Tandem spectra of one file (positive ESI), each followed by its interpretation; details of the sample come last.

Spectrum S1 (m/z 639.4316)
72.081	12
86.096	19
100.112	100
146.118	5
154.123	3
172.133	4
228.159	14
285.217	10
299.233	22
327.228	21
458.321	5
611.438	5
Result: C33H59N4O8+; most likely C33H58N4O8 as [M+H]+. No structure assigned. RT = 451 s.
Peak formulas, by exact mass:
  611.438: C32H59N4O7+ (CO lost)
  458.321: C23H44N3O6+
  327.228: C17H31N2O4+
  299.233: C16H31N2O3+
  285.217: C15H29N2O3+
  228.159: C12H22NO3+
  146.118: C7H16NO2+
  100.112: C6H14N+
  86.096: C5H12N+
  72.081: C4H10N+
Possible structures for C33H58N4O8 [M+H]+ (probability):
  Sporidesmolide-I, CC(C)CC1N=C(O)C(C(C)C)N=C(O)C(C(C)C)OC(=O)C(CC(C)C)N(C)C(=O)C(C(C)C)N=C(O)C(C(C)C)OC1=O: 0.30
  CC(C)CC1NC(=O)C(C(C)C)NC(=O)CC(C)COC(=O)C(CC(C)C)N(C)C(=O)C(C(C)C)NC(=O)C(C(C)C)OC1=O: 0.15
  something else: 0.55

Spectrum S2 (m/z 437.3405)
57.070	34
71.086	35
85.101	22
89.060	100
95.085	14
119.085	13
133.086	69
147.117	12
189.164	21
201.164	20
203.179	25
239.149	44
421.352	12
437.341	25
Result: Composition C30H45O2+; not identified further. Class: Prenol lipids. RT = 439 s.
Peak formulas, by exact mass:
  437.341: C30H45O2+ (precursor)
  203.179: C15H23+
  201.164: C15H21+
  189.164: C14H21+
  147.117: C11H15+
  119.085: C9H11+
  95.085: C7H11+
  85.101: C6H13+
  71.086: C5H11+
  57.070: C4H9+

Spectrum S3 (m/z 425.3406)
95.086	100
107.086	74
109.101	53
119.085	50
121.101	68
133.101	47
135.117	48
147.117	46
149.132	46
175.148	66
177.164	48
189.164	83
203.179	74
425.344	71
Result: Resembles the [M+H]+ spectrum of a known compound (CC(=CCCC(C)C1CCC2(C)C3=CCC4C(C)(C)C(=O)CCC4(C)C3CCC12C)C(=O)O, m/z 455.3520); the precursor differs by -CH2O. Likely C29H44O2, observed as [M+H]+. The link is tentative. RT = 432 s.
Peak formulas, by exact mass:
  425.344: C29H45O2+ (precursor)
  203.179: C15H23+
  189.164: C14H21+
  177.164: C13H21+
  175.148: C13H19+
  149.132: C11H17+
  147.117: C11H15+
  135.117: C10H15+
  133.101: C10H13+
  119.085: C9H11+
  109.101: C8H13+
  107.086: C8H11+
  95.086: C7H11+

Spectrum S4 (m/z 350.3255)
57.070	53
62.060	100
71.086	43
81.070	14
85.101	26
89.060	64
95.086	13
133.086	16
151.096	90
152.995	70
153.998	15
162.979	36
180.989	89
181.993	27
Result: Composition C19H44NO4+; not identified further. Class: Organooxygen compounds. RT = 435 s.
Peak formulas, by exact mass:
  151.096: C6H15O4+
  95.086: C7H11+
  85.101: C6H13+
  81.070: C6H9+
  71.086: C5H11+
  57.070: C4H9+

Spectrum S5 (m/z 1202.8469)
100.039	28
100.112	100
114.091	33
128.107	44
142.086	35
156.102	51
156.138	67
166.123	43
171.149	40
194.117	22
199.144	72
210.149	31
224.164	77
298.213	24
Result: Composition C62H112N11O12+; not identified further. RT = 445 s.
Peak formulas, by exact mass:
  298.213: C15H28N3O3+
  224.164: C13H22NO2+
  210.149: C12H20NO2+
  199.144: C10H19N2O2+
  194.117: C11H16NO2+
  171.149: C9H19N2O+
  166.123: C10H16NO+
  156.138: C9H18NO+
  156.102: C8H14NO2+
  142.086: C7H12NO2+
  128.107: C7H14NO+
  114.091: C6H12NO+
  100.112: C6H14N+
  100.039: C4H6NO2+

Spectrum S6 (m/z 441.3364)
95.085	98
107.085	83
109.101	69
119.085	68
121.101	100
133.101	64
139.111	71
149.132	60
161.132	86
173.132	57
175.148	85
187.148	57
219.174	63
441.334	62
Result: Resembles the [M+H-H2O]+ spectrum of Trametenolic acid (CC(C)=CCCC(C(=O)O)C1CCC2(C)C3=C(CCC12C)C1(C)CCC(O)C(C)(C)C1CC3, m/z 439.3571); the precursor differs by +O -CH2. That gives C29H45O3+. The scaffold is a hypothesis. RT = 451 s.
Peak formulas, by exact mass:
  441.334: C29H45O3+ (precursor)
  187.148: C14H19+
  175.148: C13H19+
  173.132: C13H17+
  161.132: C12H17+
  149.132: C11H17+
  139.111: C9H15O+
  133.101: C10H13+
  119.085: C9H11+
  109.101: C8H13+
  107.085: C8H11+
  95.085: C7H11+

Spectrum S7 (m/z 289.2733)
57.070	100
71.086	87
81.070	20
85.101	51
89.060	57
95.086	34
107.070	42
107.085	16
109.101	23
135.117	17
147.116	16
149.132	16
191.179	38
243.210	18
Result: C17H37O3+; most likely C17H36O3 as [M+H]+. No structure assigned. RT = 444 s.
Peak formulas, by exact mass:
  191.179: C14H23+ (C3H14O3 lost)
  149.132: C11H17+
  135.117: C10H15+
  109.101: C8H13+
  107.085: C8H11+
  107.070: C4H11O3+
  95.086: C7H11+
  85.101: C6H13+
  81.070: C6H9+
  71.086: C5H11+
  57.070: C4H9+
Possible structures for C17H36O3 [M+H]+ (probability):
  2-(2-tridecoxyethoxy)ethanol, CCCCCCCCCCCCCOCCOCCO: 0.30
  2-[2-(11-methyldodecoxy)ethoxy]ethanol, CC(C)CCCCCCCCCCOCCOCCO: 0.04
  something else: 0.66

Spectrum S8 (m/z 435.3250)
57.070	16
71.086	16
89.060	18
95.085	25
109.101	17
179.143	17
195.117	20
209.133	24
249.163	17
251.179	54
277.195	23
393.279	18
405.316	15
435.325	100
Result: Composition C30H43O2+; not identified further. RT = 441 s.
Peak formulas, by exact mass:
  435.325: C30H43O2+ (precursor)
  405.316: C29H41O+ (CH2O lost)
  393.279: C27H37O2+ (C3H6 lost)
  277.195: C21H25+
  251.179: C19H23+
  249.163: C19H21+
  209.133: C16H17+
  195.117: C15H15+
  179.143: C12H19O+
  109.101: C8H13+
  95.085: C7H11+
  71.086: C5H11+
  57.070: C4H9+

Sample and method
Source given for the study: environmental samples
Acquired on: Q Exactive
Study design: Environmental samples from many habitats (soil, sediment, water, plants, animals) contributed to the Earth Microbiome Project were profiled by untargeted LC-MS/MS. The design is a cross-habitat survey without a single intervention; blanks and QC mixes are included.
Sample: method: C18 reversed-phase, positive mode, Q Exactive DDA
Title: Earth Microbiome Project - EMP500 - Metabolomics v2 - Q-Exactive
